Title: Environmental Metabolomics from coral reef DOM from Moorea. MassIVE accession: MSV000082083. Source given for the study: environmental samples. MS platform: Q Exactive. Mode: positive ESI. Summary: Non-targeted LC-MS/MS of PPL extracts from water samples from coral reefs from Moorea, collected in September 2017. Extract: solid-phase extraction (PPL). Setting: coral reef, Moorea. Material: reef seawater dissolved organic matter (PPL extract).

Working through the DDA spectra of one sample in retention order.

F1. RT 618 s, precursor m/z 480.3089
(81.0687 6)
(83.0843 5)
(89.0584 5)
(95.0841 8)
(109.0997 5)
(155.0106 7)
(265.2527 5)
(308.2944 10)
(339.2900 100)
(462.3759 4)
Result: LPE 18:1, C23H46NO7P, [M+H]+; lysophosphatidylethanolamine by its class-specific fragments.
Peaks:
- 339.2900 C21H39O3+
- 308.2944 C20H38NO+
- 265.2527 C18H33O+
- 155.0106 C3H8O5P+

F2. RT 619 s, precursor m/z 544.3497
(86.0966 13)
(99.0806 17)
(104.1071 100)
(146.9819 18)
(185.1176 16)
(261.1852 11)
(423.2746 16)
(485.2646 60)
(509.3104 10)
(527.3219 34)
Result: Ion formula C28H50NO9+; adduct and structure open. Estimated probability 0.91.
Peaks:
- 527.3219 C28H47O9+ (NH3 lost)
- 509.3104 C28H45O8+ (H2O + NH3 lost)
- 423.2746 C24H39O6+
- 261.1852 C17H25O2+
- 185.1176 C10H17O3+
- 99.0806 C6H11O+

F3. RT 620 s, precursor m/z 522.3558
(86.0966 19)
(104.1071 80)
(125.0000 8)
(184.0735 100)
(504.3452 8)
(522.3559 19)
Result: lysophosphatidylcholine; LPC 18:1; C26H52NO7P; [M+H]+.
Peaks:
- 522.3559 C26H53NO7P+ precursor
- 504.3452 C26H51NO6P+ (H2O lost)
- 184.0735 C5H15NO4P+
- 125.0000 C2H6O4P+
- 104.1071 C5H14NO+
- 86.0966 C5H12N+

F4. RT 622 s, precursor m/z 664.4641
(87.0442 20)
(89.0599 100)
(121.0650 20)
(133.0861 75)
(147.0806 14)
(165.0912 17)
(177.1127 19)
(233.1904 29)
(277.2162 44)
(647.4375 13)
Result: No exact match. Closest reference: Nonoxynol-9, CCCCCCCCCc1ccc(OCCOCCOCCOCCOCCOCCOCCOCCOCCO)cc1 ([M+NH4]+ 634.4525), shifted by +30.0106 (+CH2O). Ion C34H66NO11+, neutral C34H62O11. Treat the relationship as a lead only.
Peaks:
- 647.4375 C34H63O11+ (NH3 lost)
- 277.2162 C18H29O2+
- 177.1127 C8H17O4+
- 165.0912 C10H13O2+
- 147.0806 C10H11O+
- 133.0861 C6H13O3+
- 121.0650 C8H9O+
- 89.0599 C4H9O2+
- 87.0442 C4H7O2+

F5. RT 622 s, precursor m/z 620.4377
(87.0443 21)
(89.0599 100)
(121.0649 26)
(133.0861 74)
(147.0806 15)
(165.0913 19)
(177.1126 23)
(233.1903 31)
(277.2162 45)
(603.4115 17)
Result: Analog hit: Nonoxynol-9 | CCCCCCCCCc1ccc(OCCOCCOCCOCCOCCOCCOCCOCCOCCO)cc1 | [M+NH4]+ | delta -14.0157 | -CH2. That gives C32H58O10 ([M+NH4]+). Suggests one CH2 fewer (demethylated form or lower homolog). Treat the relationship as a lead only.
Peaks:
- 603.4115 C32H59O10+ (NH3 lost)
- 277.2162 C18H29O2+
- 233.1903 C16H25O+
- 177.1126 C8H17O4+
- 165.0913 C10H13O2+
- 147.0806 C10H11O+
- 133.0861 C6H13O3+
- 121.0649 C8H9O+
- 89.0599 C4H9O2+
- 87.0443 C4H7O2+

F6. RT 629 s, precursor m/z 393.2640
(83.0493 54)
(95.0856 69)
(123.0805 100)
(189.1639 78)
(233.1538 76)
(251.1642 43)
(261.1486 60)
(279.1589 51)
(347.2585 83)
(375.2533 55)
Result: Ion formula C23H37O5+; adduct and structure open. Estimated probability 1.00.
Peaks:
- 375.2533 C23H35O4+ (H2O lost)
- 347.2585 C22H35O3+ (CH2O2 lost)
- 279.1589 C16H23O4+
- 261.1486 C16H21O3+
- 251.1642 C15H23O3+
- 233.1538 C15H21O2+
- 189.1639 C14H21+
- 123.0805 C8H11O+
- 95.0856 C7H11+
- 83.0493 C5H7O+

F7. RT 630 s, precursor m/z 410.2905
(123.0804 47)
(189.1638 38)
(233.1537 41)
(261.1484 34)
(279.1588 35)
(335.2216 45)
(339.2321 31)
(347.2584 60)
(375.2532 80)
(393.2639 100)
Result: Ion C23H40NO5+, likely [M+NH4]+ of C23H36O5; structure open. Estimated probability 0.98.
Peaks:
- 393.2639 C23H37O5+ (NH3 lost)
- 375.2532 C23H35O4+ (H2O + NH3 lost)
- 347.2584 C22H35O3+ (CH5NO2 lost)
- 339.2321 C23H31O2+ (H9NO3 lost)
- 335.2216 C20H31O4+ (C3H9NO lost)
- 279.1588 C16H23O4+
- 233.1537 C15H21O2+
- 189.1638 C14H21+
- 123.0804 C8H11O+

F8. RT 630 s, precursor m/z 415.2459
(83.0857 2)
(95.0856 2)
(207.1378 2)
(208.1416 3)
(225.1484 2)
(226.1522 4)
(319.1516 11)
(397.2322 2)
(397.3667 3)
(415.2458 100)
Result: Ion C23H36NaO5+, likely [M+Na]+ of C23H36O5; structure open. Another ion of the same compound would help confirm this. Estimated probability 0.91.
Peaks:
- 415.2458 C23H36NaO5+ precursor
- 319.1516 C16H24NaO5+ (C7H12 lost)
- 225.1484 C13H21O3+
- 207.1378 C13H19O2+
- 95.0856 C7H11+
- 83.0857 C6H11+

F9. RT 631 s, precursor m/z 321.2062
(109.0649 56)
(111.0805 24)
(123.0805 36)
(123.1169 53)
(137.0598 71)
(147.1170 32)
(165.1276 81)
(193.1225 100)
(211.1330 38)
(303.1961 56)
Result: Ion formula C19H29O4+; adduct and structure open. Estimated probability 1.00.
Peaks:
- 303.1961 C19H27O3+ (H2O lost)
- 211.1330 C12H19O3+
- 193.1225 C12H17O2+
- 165.1276 C11H17O+
- 147.1170 C11H15+
- 137.0598 C8H9O2+
- 123.1169 C9H15+
- 123.0805 C8H11O+
- 111.0805 C7H11O+
- 109.0649 C7H9O+

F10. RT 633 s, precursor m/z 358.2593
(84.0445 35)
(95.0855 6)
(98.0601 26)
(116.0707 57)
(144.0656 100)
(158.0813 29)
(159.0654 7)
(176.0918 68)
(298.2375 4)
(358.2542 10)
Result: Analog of aminoadipic-acid-C12:0 (CCCCCCCCCCCC(=O)NC(CCCC(=O)O)C(=O)O); mass difference +14.0157, +CH2. Ion C19H36NO5+, neutral C19H35NO5. Most simply one more CH2 (methylated form or homolog), position undetermined.
Peaks:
- 298.2375 C17H32NO3+ (C2H4O2 lost)
- 176.0918 C7H14NO4+
- 159.0654 C7H11O4+
- 158.0813 C7H12NO3+
- 144.0656 C6H10NO3+
- 116.0707 C5H10NO2+
- 98.0601 C5H8NO+
- 95.0855 C7H11+
- 84.0445 C4H6NO+

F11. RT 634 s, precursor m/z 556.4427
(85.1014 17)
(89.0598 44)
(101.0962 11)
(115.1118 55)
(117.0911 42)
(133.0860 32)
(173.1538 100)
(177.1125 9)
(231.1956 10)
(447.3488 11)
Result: Ion C28H62NO9+, likely [M+NH4]+ of C28H58O9; structure open. Class: Organooxygen compounds. Estimated probability 0.98.
Peaks:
- 231.1956 C13H27O3+
- 177.1125 C8H17O4+
- 173.1538 C10H21O2+
- 133.0860 C6H13O3+
- 117.0911 C6H13O2+
- 115.1118 C7H15O+
- 101.0962 C6H13O+
- 89.0598 C4H9O2+
- 85.1014 C6H13+

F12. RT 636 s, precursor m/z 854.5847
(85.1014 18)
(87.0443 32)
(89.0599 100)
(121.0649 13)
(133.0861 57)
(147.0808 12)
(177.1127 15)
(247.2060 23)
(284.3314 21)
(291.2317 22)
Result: Ion formula C43H84NO15+; adduct and structure open. Estimated probability 0.93.
Peaks:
- 291.2317 C19H31O2+
- 284.3314 C19H42N+
- 247.2060 C17H27O+
- 177.1127 C8H17O4+
- 147.0808 C10H11O+
- 133.0861 C6H13O3+
- 121.0649 C8H9O+
- 89.0599 C4H9O2+
- 87.0443 C4H7O2+
- 85.1014 C6H13+

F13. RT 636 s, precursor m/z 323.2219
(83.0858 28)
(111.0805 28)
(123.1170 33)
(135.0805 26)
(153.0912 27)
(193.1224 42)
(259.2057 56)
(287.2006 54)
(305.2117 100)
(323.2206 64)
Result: Ion formula C19H31O4+; adduct and structure open. Estimated probability 0.99.
Peaks:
- 323.2206 C19H31O4+ precursor
- 305.2117 C19H29O3+ (H2O lost)
- 287.2006 C19H27O2+ (2 H2O lost)
- 259.2057 C18H27O+ (CH2O2 + H2O lost)
- 193.1224 C12H17O2+
- 153.0912 C9H13O2+
- 135.0805 C9H11O+
- 123.1170 C9H15+
- 111.0805 C7H11O+
- 83.0858 C6H11+

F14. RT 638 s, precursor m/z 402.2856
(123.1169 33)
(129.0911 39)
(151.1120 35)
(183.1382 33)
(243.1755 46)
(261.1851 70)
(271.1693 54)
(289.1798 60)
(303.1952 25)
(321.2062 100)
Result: Ion C21H40NO6+, likely [M+NH4]+ of C21H36O6; structure open. Estimated probability 0.97.
Peaks:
- 321.2062 C19H29O4+ (C2H11NO2 lost)
- 303.1952 C19H27O3+ (C2H13NO3 lost)
- 289.1798 C18H25O3+
- 271.1693 C18H23O2+
- 183.1382 C11H19O2+
- 151.1120 C10H15O+
- 129.0911 C7H13O2+
- 123.1169 C9H15+

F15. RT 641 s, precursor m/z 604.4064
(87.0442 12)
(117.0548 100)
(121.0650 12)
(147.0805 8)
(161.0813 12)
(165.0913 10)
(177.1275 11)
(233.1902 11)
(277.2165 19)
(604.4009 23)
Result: Ion C31H58NO10+, likely [M+NH4]+ of C31H54O10; structure open. Class: Benzene and substituted derivatives. Estimated probability 0.97.
Candidates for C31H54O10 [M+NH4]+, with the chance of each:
- COC(=O)COCCOCCOCCOCCOCCOCCOCCOc1ccc(C(C)(C)CC(C)(C)C)cc1 (in silico): 0.17
- CCCCCCCCc1ccc(OCCOCCOCCOCCOCCOCCOCCOCC(=O)OC)cc1: 0.10
- not listed: 0.73
Peaks:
- 604.4009 C31H58NO10+ precursor
- 277.2165 C18H29O2+
- 233.1902 C16H25O+
- 177.1275 C12H17O+
- 165.0913 C10H13O2+
- 161.0813 C7H13O4+
- 147.0805 C10H11O+
- 121.0650 C8H9O+
- 117.0548 C5H9O3+
- 87.0442 C4H7O2+

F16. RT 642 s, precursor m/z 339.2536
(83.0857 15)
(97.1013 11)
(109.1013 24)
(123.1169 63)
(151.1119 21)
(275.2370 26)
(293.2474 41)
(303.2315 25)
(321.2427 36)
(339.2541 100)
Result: Ion C20H35O4+, likely [M+H]+ of C20H34O4; structure open. Estimated probability 0.81.
Peaks:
- 339.2541 C20H35O4+ precursor
- 321.2427 C20H33O3+ (H2O lost)
- 303.2315 C20H31O2+ (2 H2O lost)
- 293.2474 C19H33O2+ (CH2O2 lost)
- 275.2370 C19H31O+ (CH2O2 + H2O lost)
- 151.1119 C10H15O+
- 123.1169 C9H15+
- 109.1013 C8H13+
- 97.1013 C7H13+
- 83.0857 C6H11+

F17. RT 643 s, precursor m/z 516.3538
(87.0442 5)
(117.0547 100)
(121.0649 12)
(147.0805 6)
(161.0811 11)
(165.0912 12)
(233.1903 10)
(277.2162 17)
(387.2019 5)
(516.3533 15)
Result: Ion C27H50NO8+, likely [M+NH4]+ of C27H46O8; structure open. Class: Benzene and substituted derivatives. Estimated probability 1.00.
Candidates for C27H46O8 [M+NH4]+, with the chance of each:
- COC(=O)COCCOCCOCCOCCOCCOc1ccc(C(C)(C)CC(C)(C)C)cc1 (in silico): 0.23
- not listed: 0.77
Peaks:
- 516.3533 C27H50NO8+ precursor
- 387.2019 C19H31O8+
- 277.2162 C18H29O2+
- 233.1903 C16H25O+
- 165.0912 C10H13O2+
- 161.0811 C7H13O4+
- 147.0805 C10H11O+
- 121.0649 C8H9O+
- 117.0547 C5H9O3+
- 87.0442 C4H7O2+

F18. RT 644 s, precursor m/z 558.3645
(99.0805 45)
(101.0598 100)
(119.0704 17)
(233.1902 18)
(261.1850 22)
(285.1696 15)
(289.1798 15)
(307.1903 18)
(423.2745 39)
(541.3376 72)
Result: Ion C29H52NO9+, likely [M+NH4]+ of C29H48O9; structure open. Estimated probability 0.96.
Peaks:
- 541.3376 C29H49O9+ (NH3 lost)
- 423.2745 C24H39O6+
- 307.1903 C18H27O4+
- 289.1798 C18H25O3+
- 285.1696 C15H25O5+
- 261.1850 C17H25O2+
- 233.1902 C16H25O+
- 119.0704 C5H11O3+
- 101.0598 C5H9O2+
- 99.0805 C6H11O+

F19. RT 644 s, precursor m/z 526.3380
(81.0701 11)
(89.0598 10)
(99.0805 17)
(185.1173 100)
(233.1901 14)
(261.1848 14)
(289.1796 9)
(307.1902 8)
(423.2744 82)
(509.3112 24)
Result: Ion C28H48NO8+, likely [M+NH4]+ of C28H44O8; structure open. Estimated probability 0.93.
Peaks:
- 509.3112 C28H45O8+ (NH3 lost)
- 423.2744 C24H39O6+
- 307.1902 C18H27O4+
- 289.1796 C18H25O3+
- 261.1848 C17H25O2+
- 233.1901 C16H25O+
- 185.1173 C10H17O3+
- 99.0805 C6H11O+
- 81.0701 C6H9+

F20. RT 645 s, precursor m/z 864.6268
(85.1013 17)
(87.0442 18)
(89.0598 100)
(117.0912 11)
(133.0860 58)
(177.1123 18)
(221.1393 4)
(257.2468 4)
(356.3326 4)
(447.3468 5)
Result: Ion C42H90NO16+, likely [M+NH4]+ of C42H86O16; structure open. Class: Organooxygen compounds. Estimated probability 0.91.
Candidates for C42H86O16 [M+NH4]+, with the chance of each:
- CCCCCCCCCCCCOCCOCCOCCOCCOCCOCCOCCOCCOCCOCCOCCOCCOCCOCCOCCO: 0.30
- not listed: 0.70
Peaks:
- 447.3468 C28H47O4+
- 356.3326 C25H42N+
- 257.2468 C16H33O2+
- 221.1393 C10H21O5+
- 177.1123 C8H17O4+
- 133.0860 C6H13O3+
- 117.0912 C6H13O2+
- 89.0598 C4H9O2+
- 87.0442 C4H7O2+
- 85.1013 C6H13+

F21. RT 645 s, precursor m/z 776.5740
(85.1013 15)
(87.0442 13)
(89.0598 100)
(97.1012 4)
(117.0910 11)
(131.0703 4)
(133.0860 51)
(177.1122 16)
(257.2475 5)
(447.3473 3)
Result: Ion C38H82NO14+, likely [M+NH4]+ of C38H78O14; structure open. Class: Organooxygen compounds. Estimated probability 0.91.
Candidates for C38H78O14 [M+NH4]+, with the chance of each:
- CCCCCCCCCCCCOCCOCCOCCOCCOCCOCCOCCOCCOCCOCCOCCOCCOCCO: 0.30
- not listed: 0.70
Peaks:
- 257.2475 C16H33O2+
- 177.1122 C8H17O4+
- 133.0860 C6H13O3+
- 117.0910 C6H13O2+
- 89.0598 C4H9O2+
- 87.0442 C4H7O2+
- 85.1013 C6H13+

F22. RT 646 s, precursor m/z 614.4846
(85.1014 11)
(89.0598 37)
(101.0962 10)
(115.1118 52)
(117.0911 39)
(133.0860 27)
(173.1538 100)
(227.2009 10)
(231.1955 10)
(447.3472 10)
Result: Ion C31H68NO10+, likely [M+NH4]+ of C31H64O10; structure open. Class: Organooxygen compounds. Estimated probability 0.97.
Candidates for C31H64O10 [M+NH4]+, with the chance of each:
- CCCCOCC(C)OCC(C)OCC(C)OCC(C)OCC(C)OCC(C)OCC(C)OCC(C)OCC(C)O: 0.43
- CCCCOC(C)COC(C)COC(C)COC(C)COC(C)COC(C)COC(C)COC(C)COC(C)CO: 0.14
- not listed: 0.43
Peaks:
- 231.1955 C13H27O3+
- 227.2009 C14H27O2+
- 173.1538 C10H21O2+
- 133.0860 C6H13O3+
- 117.0911 C6H13O2+
- 115.1118 C7H15O+
- 101.0962 C6H13O+
- 89.0598 C4H9O2+
- 85.1014 C6H13+

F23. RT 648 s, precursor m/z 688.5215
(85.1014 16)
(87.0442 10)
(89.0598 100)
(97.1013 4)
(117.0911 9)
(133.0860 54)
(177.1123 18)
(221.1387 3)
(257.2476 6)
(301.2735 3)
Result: Level 3: related to the [M+NH4]+ ion of Polidocanol, CCCCCCCCCCCCOCCOCCOCCOCCOCCOCCOCCOCCOCCO, with +C4H8O2 (+88.0524 Da). Formula C34H70O12, [M+NH4]+. Treat the relationship as a lead only.
Peaks:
- 301.2735 C18H37O3+
- 257.2476 C16H33O2+
- 221.1387 C10H21O5+
- 177.1123 C8H17O4+
- 133.0860 C6H13O3+
- 117.0911 C6H13O2+
- 97.1013 C7H13+
- 89.0598 C4H9O2+
- 87.0442 C4H7O2+
- 85.1014 C6H13+

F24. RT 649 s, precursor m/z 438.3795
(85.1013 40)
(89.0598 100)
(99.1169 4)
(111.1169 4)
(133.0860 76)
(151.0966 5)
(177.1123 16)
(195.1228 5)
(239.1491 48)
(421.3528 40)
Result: Ion C23H52NO6+, likely [M+NH4]+ of C23H48O6; structure open. Class: Organooxygen compounds. Estimated probability 0.99.
Candidates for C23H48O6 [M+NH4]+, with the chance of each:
- 2-[2-[2-[2-(2-tridecoxyethoxy)ethoxy]ethoxy]ethoxy]ethanol, CCCCCCCCCCCCCOCCOCCOCCOCCOCCO: 0.30
- not listed: 0.70
Peaks:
- 421.3528 C23H49O6+ (NH3 lost)
- 239.1491 C10H23O6+
- 195.1228 C8H19O5+
- 151.0966 C6H15O4+
- 111.1169 C8H15+
- 85.1013 C6H13+

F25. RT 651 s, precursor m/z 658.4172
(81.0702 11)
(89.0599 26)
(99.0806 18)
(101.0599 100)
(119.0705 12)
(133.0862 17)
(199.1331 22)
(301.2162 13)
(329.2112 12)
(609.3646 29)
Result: Ion C34H60NO11+, likely [M+NH4]+ of C34H56O11; structure open. Estimated probability 0.87.
Peaks:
- 609.3646 C33H53O10+ (CH7NO lost)
- 329.2112 C21H29O3+
- 301.2162 C20H29O2+
- 199.1331 C11H19O3+
- 133.0862 C6H13O3+
- 119.0705 C5H11O3+
- 101.0599 C5H9O2+
- 99.0806 C6H11O+
- 89.0599 C4H9O2+
- 81.0702 C6H9+

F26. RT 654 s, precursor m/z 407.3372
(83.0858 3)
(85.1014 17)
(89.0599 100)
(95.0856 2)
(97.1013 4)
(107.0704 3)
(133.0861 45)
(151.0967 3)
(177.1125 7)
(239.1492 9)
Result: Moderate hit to Laureth-5, CCCCCCCCCCCCOCCOCCOCCOCCOCCO; C22H46O6 as [M+H]+. The formula is firmer than the structure. Chain isomers are possible. Belongs to Organic oxygen compounds / Organooxygen compounds.
Peaks:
- 239.1492 C10H23O6+
- 151.0967 C6H15O4+
- 97.1013 C7H13+
- 85.1014 C6H13+

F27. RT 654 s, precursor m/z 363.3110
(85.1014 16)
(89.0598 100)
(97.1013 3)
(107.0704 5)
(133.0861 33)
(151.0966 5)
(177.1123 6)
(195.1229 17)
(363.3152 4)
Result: Ion formula C20H43O5+; adduct and structure open. Class: Organooxygen compounds. Estimated probability 1.00.
Peaks:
- 363.3152 C20H43O5+ precursor
- 195.1229 C8H19O5+
- 151.0966 C6H15O4+
- 107.0704 C4H11O3+
- 85.1014 C6H13+

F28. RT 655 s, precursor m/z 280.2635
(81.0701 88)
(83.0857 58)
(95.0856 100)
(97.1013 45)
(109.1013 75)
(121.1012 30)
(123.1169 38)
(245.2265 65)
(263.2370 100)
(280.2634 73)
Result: Ion formula C18H34NO+; adduct and structure open. Class: Fatty Acyls. Estimated probability 0.99.
Peaks:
- 280.2634 C18H34NO+ precursor
- 263.2370 C18H31O+ (NH3 lost)
- 245.2265 C18H29+ (H2O + NH3 lost)
- 123.1169 C9H15+
- 121.1012 C9H13+
- 109.1013 C8H13+
- 97.1013 C7H13+
- 95.0856 C7H11+
- 83.0857 C6H11+
- 81.0701 C6H9+

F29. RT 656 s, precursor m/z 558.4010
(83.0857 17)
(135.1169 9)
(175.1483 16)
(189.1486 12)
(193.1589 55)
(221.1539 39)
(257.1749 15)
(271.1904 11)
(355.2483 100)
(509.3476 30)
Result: Ion C30H56NO8+, likely [M+NH4]+ of C30H52O8; structure open. Estimated probability 0.89.
Peaks:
- 509.3476 C29H49O7+ (CH7NO lost)
- 355.2483 C20H35O5+
- 271.1904 C15H27O4+
- 257.1749 C14H25O4+
- 221.1539 C14H21O2+
- 193.1589 C13H21O+
- 189.1486 C10H21O3+
- 175.1483 C13H19+
- 135.1169 C10H15+
- 83.0857 C6H11+

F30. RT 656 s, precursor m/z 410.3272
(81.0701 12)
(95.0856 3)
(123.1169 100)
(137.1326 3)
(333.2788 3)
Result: Ion formula C24H44NO4+; adduct and structure open. Estimated probability 1.00.
Peaks:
- 123.1169 C9H15+
- 81.0701 C6H9+

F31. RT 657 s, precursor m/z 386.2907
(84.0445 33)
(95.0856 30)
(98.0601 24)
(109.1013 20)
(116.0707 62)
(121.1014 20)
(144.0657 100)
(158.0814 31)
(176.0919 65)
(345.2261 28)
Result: Ion C21H40NO5+, likely [M+H]+ of C21H39NO5; structure open. Class: Carboxylic acids and derivatives. Estimated probability 0.98.
Candidates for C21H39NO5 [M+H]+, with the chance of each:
- dimethyl 2-(tetradecanoylamino)pentanedioate, CCCCCCCCCCCCCC(=O)NC(CCC(=O)OC)C(=O)OC: 0.21
- not listed: 0.79
Peaks:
- 176.0919 C7H14NO4+
- 158.0814 C7H12NO3+
- 144.0657 C6H10NO3+
- 121.1014 C9H13+
- 116.0707 C5H10NO2+
- 109.1013 C8H13+
- 98.0601 C5H8NO+
- 95.0856 C7H11+
- 84.0445 C4H6NO+

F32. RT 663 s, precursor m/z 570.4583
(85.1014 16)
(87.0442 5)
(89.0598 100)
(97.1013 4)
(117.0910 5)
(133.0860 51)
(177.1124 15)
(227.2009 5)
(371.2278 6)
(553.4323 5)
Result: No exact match. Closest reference: Polidocanol, CCCCCCCCCCCCOCCOCCOCCOCCOCCOCCOCCOCCOCCO ([M+NH4]+ 600.4681), shifted by -30.0106 (-CH2O). That gives C29H60O9 ([M+NH4]+). The scaffold is a hypothesis.
Peaks:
- 553.4323 C29H61O9+ (NH3 lost)
- 371.2278 C16H35O9+
- 177.1124 C8H17O4+
- 133.0860 C6H13O3+
- 117.0910 C6H13O2+
- 97.1013 C7H13+
- 89.0598 C4H9O2+
- 87.0442 C4H7O2+
- 85.1014 C6H13+

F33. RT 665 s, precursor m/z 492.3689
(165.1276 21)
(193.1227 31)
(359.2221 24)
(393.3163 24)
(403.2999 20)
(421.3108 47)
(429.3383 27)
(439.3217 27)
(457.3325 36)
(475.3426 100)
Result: Ion formula C29H50NO5+; adduct and structure open. Estimated probability 0.98.
Peaks:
- 475.3426 C29H47O5+ (NH3 lost)
- 457.3325 C29H45O4+ (H2O + NH3 lost)
- 439.3217 C29H43O3+ (2 H2O + NH3 lost)
- 429.3383 C28H45O3+ (CH5NO2 lost)
- 421.3108 C29H41O2+ (H9NO3 lost)
- 403.2999 C29H39O+ (H11NO4 lost)
- 393.3163 C28H41O+ (CH9NO4 lost)
- 193.1227 C12H17O2+
- 165.1276 C11H17O+

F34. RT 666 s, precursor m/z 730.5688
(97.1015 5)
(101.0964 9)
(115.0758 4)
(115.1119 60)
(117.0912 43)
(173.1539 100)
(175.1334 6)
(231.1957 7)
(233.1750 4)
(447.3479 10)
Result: Ion C37H80NO12+, likely [M+NH4]+ of C37H76O12; structure open. Class: Organooxygen compounds. Estimated probability 0.91.
Candidates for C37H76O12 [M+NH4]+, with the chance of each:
- CCCCOCC(C)OCC(C)OCC(C)OCC(C)OCC(C)OCC(C)OCC(C)OCC(C)OCC(C)OCC(C)OCC(C)O: 0.38
- CCCCOC(C)COC(C)COC(C)COC(C)COC(C)COC(C)COC(C)COC(C)COC(C)COC(C)COC(C)CO: 0.13
- CCCCOCCCOCCCOCCCOCCCOCCCOCCCOCCCOCCCOCCCOCCCOCCCO: 0.03
- not listed: 0.46
Peaks:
- 231.1957 C13H27O3+
- 175.1334 C9H19O3+
- 173.1539 C10H21O2+
- 117.0912 C6H13O2+
- 115.1119 C7H15O+
- 115.0758 C6H11O2+
- 101.0964 C6H13O+
- 97.1015 C7H13+

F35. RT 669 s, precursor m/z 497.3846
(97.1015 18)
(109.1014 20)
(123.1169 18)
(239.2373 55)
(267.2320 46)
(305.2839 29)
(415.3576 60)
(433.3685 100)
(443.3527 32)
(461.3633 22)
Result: Ion C29H53O6+, likely [M+H]+ of C29H52O6; structure open. Class: Fatty Acyls. Estimated probability 0.86.
Peaks:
- 461.3633 C29H49O4+ (2 H2O lost)
- 443.3527 C29H47O3+ (3 H2O lost)
- 433.3685 C28H49O3+ (CH2O2 + H2O lost)
- 415.3576 C28H47O2+ (CH6O4 lost)
- 305.2839 C21H37O+
- 267.2320 C17H31O2+
- 239.2373 C16H31O+
- 123.1169 C9H15+
- 109.1014 C8H13+
- 97.1015 C7H13+

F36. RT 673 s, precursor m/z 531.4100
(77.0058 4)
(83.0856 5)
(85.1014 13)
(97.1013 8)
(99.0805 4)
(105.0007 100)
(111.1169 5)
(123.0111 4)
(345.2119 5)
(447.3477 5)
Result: C30H58O5S, [M+H]+: CCCCCCCCCCCCOC(=O)CCSCCC(=O)OCCCCCCC(O)CCCCC or an isomer (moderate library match). Chain, branch and double-bond positions are not determined. Belongs to Organic acids and derivatives / Carboxylic acids and derivatives.
Peaks:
- 123.0111 C3H7O3S+
- 111.1169 C8H15+
- 105.0007 C3H5O2S+
- 97.1013 C7H13+
- 85.1014 C6H13+
- 83.0856 C6H11+
- 77.0058 C2H5OS+

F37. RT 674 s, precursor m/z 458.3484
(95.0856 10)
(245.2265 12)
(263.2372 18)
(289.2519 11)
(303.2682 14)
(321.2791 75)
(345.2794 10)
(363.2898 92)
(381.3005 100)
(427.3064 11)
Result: Ion C25H48NO6+, likely [M+NH4]+ of C25H44O6; structure open. Estimated probability 0.99.
Peaks:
- 427.3064 C24H43O6+ (CH5N lost)
- 381.3005 C23H41O4+ (C2H7NO2 lost)
- 363.2898 C23H39O3+ (C2H9NO3 lost)
- 345.2794 C23H37O2+
- 321.2791 C21H37O2+
- 263.2372 C18H31O+
- 245.2265 C18H29+
- 95.0856 C7H11+

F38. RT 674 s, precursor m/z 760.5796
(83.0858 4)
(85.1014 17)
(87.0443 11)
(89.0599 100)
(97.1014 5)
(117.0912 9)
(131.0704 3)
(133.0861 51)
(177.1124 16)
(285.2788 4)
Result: Ion C38H82NO13+, likely [M+NH4]+ of C38H78O13; structure open. Class: Organooxygen compounds. Estimated probability 0.97.
Candidates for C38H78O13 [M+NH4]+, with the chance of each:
- CCCCCCCCCCCCCCOCCOCCOCCOCCOCCOCCOCCOCCOCCOCCOCCOCCO: 0.30
- not listed: 0.70
Peaks:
- 177.1124 C8H17O4+
- 133.0861 C6H13O3+
- 117.0912 C6H13O2+
- 97.1014 C7H13+
- 89.0599 C4H9O2+
- 87.0443 C4H7O2+
- 85.1014 C6H13+
